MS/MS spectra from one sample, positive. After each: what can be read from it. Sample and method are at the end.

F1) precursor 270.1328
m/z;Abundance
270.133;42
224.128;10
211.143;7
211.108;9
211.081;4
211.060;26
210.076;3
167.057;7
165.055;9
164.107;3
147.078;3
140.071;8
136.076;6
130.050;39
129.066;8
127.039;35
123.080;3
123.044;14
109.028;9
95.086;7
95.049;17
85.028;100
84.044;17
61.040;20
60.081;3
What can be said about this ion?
Likely formula C13H19NO5 ([M+H]+, ion C13H20NO5+). Confidence 0.71. Retention time: 71 s.
Annotated peaks: 84.044 = C4H6NO+; 85.028 = C4H5O2+; 95.049 = C6H7O+; 95.086 = C7H11+; 109.028 = C6H5O2+; 123.044 = C7H7O2+; 127.039 = C6H7O3+; 130.050 = C5H8NO3+; 136.076 = C8H10NO+; 140.071 = C7H10NO2+; 165.055 = C9H9O3+; 211.060 = C10H11O5+ (C3H9N lost); 224.128 = C12H18NO3+ (CH2O2 lost); 270.133 = precursor

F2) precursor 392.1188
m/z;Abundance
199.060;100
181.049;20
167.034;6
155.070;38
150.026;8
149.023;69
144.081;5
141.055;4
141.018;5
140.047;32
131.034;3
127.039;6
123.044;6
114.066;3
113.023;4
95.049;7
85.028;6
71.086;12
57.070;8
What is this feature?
Precursor ion composition C15H22NO11+; no structure assigned. Retention time: 83 s.
Annotated peaks: 57.070 = C4H9+; 71.086 = C5H11+; 85.028 = C4H5O2+; 95.049 = C6H7O+; 123.044 = C7H7O2+; 127.039 = C6H7O3+; 140.047 = C7H8O3+•; 141.018 = C6H5O4+; 144.081 = C10H10N+; 149.023 = C8H5O3+; 155.070 = C8H11O3+; 167.034 = C8H7O4+; 181.049 = C9H9O4+; 199.060 = C9H11O5+

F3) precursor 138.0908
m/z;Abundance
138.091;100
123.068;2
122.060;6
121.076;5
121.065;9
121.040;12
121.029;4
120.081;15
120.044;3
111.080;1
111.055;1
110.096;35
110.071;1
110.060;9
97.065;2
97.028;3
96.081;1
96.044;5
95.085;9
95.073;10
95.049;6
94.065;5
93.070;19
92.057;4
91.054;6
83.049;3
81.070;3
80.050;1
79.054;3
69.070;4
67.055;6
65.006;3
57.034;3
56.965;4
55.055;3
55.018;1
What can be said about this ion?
Ion formula C8H12NO+; adduct and structure open. Confidence 1.00. Retention time: 88 s.
Annotated peaks: 55.055 = C4H7+ (C4H5NO lost); 57.034 = C3H5O+ (C5H7N lost); 67.055 = C5H7+ (C3H5NO lost); 69.070 = C5H9+ (C3H3NO lost); 79.054 = C6H7+ (C2H5NO lost); 81.070 = C6H9+ (C2H3NO lost); 83.049 = C5H7O+ (C3H5N lost); 91.054 = C7H7+ (CH5NO lost); 93.070 = C7H9+ (CH3NO lost); 94.065 = C6H8N+ (C2H4O lost); 95.049 = C6H7O+ (C2H5N lost); 95.085 = C7H11+ (HNCO lost); 96.044 = C5H6NO+ (C3H6 lost); 97.065 = C6H9O+ (C2H3N lost); 110.060 = C6H8NO+ (C2H4 lost); 110.096 = C7H12N+ (CO lost); 111.080 = C7H11O+ (HCN lost); 120.081 = C8H10N+ (H2O lost); 121.065 = C8H9O+ (NH3 lost); 122.060 = C7H8NO+ (CH4 lost); 138.091 = precursor

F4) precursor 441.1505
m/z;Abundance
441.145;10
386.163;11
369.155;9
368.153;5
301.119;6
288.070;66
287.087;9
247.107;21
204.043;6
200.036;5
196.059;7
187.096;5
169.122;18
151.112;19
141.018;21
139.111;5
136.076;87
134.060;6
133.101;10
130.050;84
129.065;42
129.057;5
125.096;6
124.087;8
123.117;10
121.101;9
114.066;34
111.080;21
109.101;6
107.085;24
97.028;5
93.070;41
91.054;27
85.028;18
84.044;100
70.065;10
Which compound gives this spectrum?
Likely formula C19H24N2O10 ([M+H]+, ion C19H25N2O10+). Likely class: Carboxylic acids and derivatives. Confidence 0.94. Retention time: 70 s.
Annotated peaks: 70.065 = C4H8N+; 84.044 = C4H6NO+; 85.028 = C4H5O2+; 91.054 = C7H7+; 93.070 = C7H9+; 97.028 = C5H5O2+; 107.085 = C8H11+; 109.101 = C8H13+; 111.080 = C7H11O+; 121.101 = C9H13+; 123.117 = C9H15+; 125.096 = C8H13O+; 129.065 = C5H9N2O2+; 130.050 = C5H8NO3+; 133.101 = C10H13+; 134.060 = C8H8NO+; 136.076 = C8H10NO+; 139.111 = C9H15O+; 141.018 = C6H5O4+; 151.112 = C10H15O+; 169.122 = C10H17O2+; 187.096 = C9H15O4+; 247.107 = C13H15N2O3+; 287.087 = C11H15N2O7+; 301.119 = C16H17N2O4+; 369.155 = C18H25O8+ (CN2O2 lost)
Possible structures for C19H24N2O10 [M+H]+ (probability): NC(=O)CCC(NC(=O)Cc1ccccc1)C(=O)OC1OC(C(=O)O)C(O)C(O)C1O (in silico) 0.10; other 0.90

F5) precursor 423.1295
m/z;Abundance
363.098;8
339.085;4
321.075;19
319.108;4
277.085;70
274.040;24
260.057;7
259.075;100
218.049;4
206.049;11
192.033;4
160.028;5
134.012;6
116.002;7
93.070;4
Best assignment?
No annotation. Retention time: 94 s.

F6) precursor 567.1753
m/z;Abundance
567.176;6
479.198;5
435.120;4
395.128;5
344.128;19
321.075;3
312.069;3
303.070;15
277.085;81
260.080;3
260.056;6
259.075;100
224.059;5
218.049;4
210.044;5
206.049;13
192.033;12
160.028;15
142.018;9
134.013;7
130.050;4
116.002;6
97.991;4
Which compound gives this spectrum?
No confident match or formula. Retention time: 89 s.

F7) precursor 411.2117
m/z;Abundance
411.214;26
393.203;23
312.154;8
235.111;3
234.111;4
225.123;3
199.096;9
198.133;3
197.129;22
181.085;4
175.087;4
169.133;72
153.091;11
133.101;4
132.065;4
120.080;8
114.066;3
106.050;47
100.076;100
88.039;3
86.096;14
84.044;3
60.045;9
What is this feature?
Level 4: C20H30N2O7 | [M+H]+. Retention time: 68 s.
Annotated peaks: 60.045 = C2H6NO+; 86.096 = C5H12N+; 100.076 = C5H10NO+; 106.050 = C3H8NO3+; 120.080 = C8H10N+; 132.065 = C5H10NO3+; 153.091 = C9H13O2+; 169.133 = C9H17N2O+; 181.085 = C10H13O3+; 197.129 = C10H17N2O2+; 199.096 = C10H15O4+; 234.111 = C13H16NO3+; 393.203 = C20H29N2O6+ (H2O lost); 411.214 = precursor

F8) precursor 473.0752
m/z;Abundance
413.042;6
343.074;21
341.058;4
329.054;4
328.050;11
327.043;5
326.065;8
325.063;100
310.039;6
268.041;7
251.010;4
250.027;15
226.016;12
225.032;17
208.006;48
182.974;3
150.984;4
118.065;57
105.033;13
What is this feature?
Unassigned. Retention time: 79 s.

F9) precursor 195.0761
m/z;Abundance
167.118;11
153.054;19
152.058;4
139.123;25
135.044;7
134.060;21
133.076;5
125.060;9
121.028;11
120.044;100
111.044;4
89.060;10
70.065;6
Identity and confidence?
Likely formula C9H10N2O3 ([M+H]+, ion C9H11N2O3+). Confidence 0.94. Retention time: 67 s.
Annotated peaks: 70.065 = C4H8N+; 111.044 = C6H7O2+ (C3H4N2O lost); 120.044 = C7H6NO+ (C2H5NO2 lost); 121.028 = C7H5O2+ (C2H6N2O lost); 125.060 = C7H9O2+ (C2H2N2O lost); 133.076 = C8H9N2+ (CH2O3 lost); 134.060 = C8H8NO+ (CH3NO2 lost); 135.044 = C8H7O2+ (CH4N2O lost); 153.054 = C8H9O3+ (CH2N2 lost)
Possible structures for C9H10N2O3 [M+H]+ (probability): 4-Aminohippuric acid, Nc1ccc(C(=O)NCC(=O)O)cc1 0.25; other 0.75

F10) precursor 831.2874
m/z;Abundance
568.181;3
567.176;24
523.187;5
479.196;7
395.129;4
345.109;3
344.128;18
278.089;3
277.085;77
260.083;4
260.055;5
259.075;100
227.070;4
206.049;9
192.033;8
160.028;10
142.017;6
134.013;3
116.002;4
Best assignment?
No annotation. Retention time: 91 s.

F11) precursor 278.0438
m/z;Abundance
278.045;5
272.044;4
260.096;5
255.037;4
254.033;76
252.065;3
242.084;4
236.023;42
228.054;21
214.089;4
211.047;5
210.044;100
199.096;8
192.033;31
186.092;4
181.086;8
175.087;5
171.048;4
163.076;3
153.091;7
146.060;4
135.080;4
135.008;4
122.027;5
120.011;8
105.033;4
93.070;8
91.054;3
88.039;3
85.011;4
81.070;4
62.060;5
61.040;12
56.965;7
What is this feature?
No confident match or formula. Retention time: 77 s.

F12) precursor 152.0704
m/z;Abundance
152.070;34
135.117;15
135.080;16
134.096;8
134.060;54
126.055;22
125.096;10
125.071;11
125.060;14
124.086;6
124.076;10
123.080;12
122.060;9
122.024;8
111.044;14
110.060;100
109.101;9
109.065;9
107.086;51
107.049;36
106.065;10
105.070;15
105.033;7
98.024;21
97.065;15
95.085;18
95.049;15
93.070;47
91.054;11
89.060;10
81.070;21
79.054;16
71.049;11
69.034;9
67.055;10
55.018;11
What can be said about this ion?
Ion formula C8H10NO2+; adduct and structure open. Confidence 1.00. Retention time: 80 s.
Annotated peaks: 55.018 = C3H3O+ (C5H7NO lost); 67.055 = C5H7+ (C3H3NO2 lost); 69.034 = C4H5O+ (C4H5NO lost); 71.049 = C4H7O+ (C4H3NO lost); 79.054 = C6H7+ (C2H3NO2 lost); 81.070 = C6H9+ (C2HNO2 lost); 91.054 = C7H7+ (CH3NO2 lost); 93.070 = C7H9+ (CHNO2 lost); 95.049 = C6H7O+ (C2H3NO lost); 97.065 = C6H9O+ (C2HNO lost); 98.024 = C4H4NO2+ (C4H6 lost); 105.033 = C7H5O+ (CH5NO lost); 106.065 = C7H8N+ (CH2O2 lost); 107.049 = C7H7O+ (CH3NO lost); 109.065 = C7H9O+ (HNCO lost); 110.060 = C6H8NO+ (C2H2O lost); 111.044 = C6H7O2+ (C2H3N lost); 122.024 = C6H4NO2+ (C2H6 lost); 122.060 = C7H8NO+ (CH2O lost); 124.076 = C7H10NO+ (CO lost); 125.060 = C7H9O2+ (HCN lost); 126.055 = C6H8NO2+ (C2H2 lost); 134.060 = C8H8NO+ (H2O lost); 152.070 = precursor

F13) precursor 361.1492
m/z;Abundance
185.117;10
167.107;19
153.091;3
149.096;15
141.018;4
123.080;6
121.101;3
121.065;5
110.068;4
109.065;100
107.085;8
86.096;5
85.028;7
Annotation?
Likely formula C16H24O9 ([M+H]+, ion C16H25O9+). Confidence 0.96. Retention time: 102 s.
Annotated peaks: 85.028 = C4H5O2+; 107.085 = C8H11+; 109.065 = C7H9O+; 121.065 = C8H9O+; 123.080 = C8H11O+; 141.018 = C6H5O4+; 149.096 = C10H13O+; 167.107 = C10H15O2+; 185.117 = C10H17O3+

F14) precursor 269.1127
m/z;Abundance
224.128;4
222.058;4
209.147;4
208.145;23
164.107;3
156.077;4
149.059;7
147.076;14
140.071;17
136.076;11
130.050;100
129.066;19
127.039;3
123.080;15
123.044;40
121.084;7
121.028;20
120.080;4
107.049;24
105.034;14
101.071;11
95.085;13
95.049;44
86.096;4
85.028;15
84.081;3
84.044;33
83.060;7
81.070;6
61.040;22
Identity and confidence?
Likely formula C12H16N2O5 ([M+H]+, ion C12H17N2O5+). Likely class: Carboxylic acids and derivatives. Confidence 0.96. Retention time: 75 s.
Annotated peaks: 81.070 = C6H9+; 83.060 = C4H7N2+; 84.044 = C4H6NO+; 85.028 = C4H5O2+; 95.049 = C6H7O+; 95.085 = C7H11+; 101.071 = C4H9N2O+; 105.034 = C7H5O+; 107.049 = C7H7O+; 121.028 = C7H5O2+; 123.044 = C7H7O2+; 123.080 = C8H11O+; 129.066 = C5H9N2O2+; 130.050 = C5H8NO3+; 136.076 = C8H10NO+; 140.071 = C7H10NO2+; 147.076 = C5H11N2O3+; 149.059 = C9H9O2+

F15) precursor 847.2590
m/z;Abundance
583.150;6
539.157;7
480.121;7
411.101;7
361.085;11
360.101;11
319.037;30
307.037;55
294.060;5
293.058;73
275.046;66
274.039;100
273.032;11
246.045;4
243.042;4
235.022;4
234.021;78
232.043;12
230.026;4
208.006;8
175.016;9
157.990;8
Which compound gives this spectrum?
Unassigned. Retention time: 93 s.

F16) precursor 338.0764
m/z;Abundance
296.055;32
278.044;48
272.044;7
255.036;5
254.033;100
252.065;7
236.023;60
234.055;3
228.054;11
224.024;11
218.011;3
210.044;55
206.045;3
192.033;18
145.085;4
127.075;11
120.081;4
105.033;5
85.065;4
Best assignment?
No confident match or formula. Retention time: 77 s.

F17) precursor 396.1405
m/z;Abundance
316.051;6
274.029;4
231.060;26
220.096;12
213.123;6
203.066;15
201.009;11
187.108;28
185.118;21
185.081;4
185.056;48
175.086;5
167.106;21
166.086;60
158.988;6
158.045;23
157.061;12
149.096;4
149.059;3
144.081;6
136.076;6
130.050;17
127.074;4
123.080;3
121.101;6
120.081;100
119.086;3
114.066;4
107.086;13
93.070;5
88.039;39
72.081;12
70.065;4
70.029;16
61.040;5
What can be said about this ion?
Likely formula C17H21N3O8 ([M+H]+, ion C17H22N3O8+). Confidence 0.99. Retention time: 72 s.
Annotated peaks: 70.029 = C3H4NO+; 72.081 = C4H10N+; 88.039 = C3H6NO2+; 93.070 = C7H9+; 107.086 = C8H11+; 114.066 = C4H8N3O+; 120.081 = C8H10N+; 121.101 = C9H13+; 130.050 = C5H8NO3+; 136.076 = C8H10NO+; 144.081 = C10H10N+; 149.096 = C10H13O+; 157.061 = C6H9N2O3+; 158.045 = C6H8NO4+; 166.086 = C9H12NO2+; 167.106 = C10H15O2+; 175.086 = C10H11N2O+; 185.056 = C7H9N2O4+; 185.081 = C9H13O4+; 185.118 = C10H17O3+; 187.108 = C8H15N2O3+; 203.066 = C7H11N2O5+; 213.123 = C10H17N2O3+; 220.096 = C12H14NO3+; 231.060 = C8H11N2O6+
Possible structures for C17H21N3O8 [M+H]+ (probability): Asp-Asp-Phe, NC(CC(=O)O)C(=O)NC(CC(=O)O)C(=O)NC(Cc1ccccc1)C(=O)O 0.49; other 0.51

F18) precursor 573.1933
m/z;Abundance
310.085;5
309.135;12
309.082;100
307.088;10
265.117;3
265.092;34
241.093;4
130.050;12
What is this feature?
Not annotated. Retention time: 98 s.

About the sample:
Species: Homo sapiens
Mass spectrometer: Q Exactive
Preparation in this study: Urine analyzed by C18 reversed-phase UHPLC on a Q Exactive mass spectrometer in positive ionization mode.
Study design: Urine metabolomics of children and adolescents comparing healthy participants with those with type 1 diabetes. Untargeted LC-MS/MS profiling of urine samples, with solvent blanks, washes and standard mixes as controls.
Material: urine
Method: C18 RP-UHPLC positive mode, Q Exactive
Clinical group: healthy
Data set: SEED Grants - - Urine
Repository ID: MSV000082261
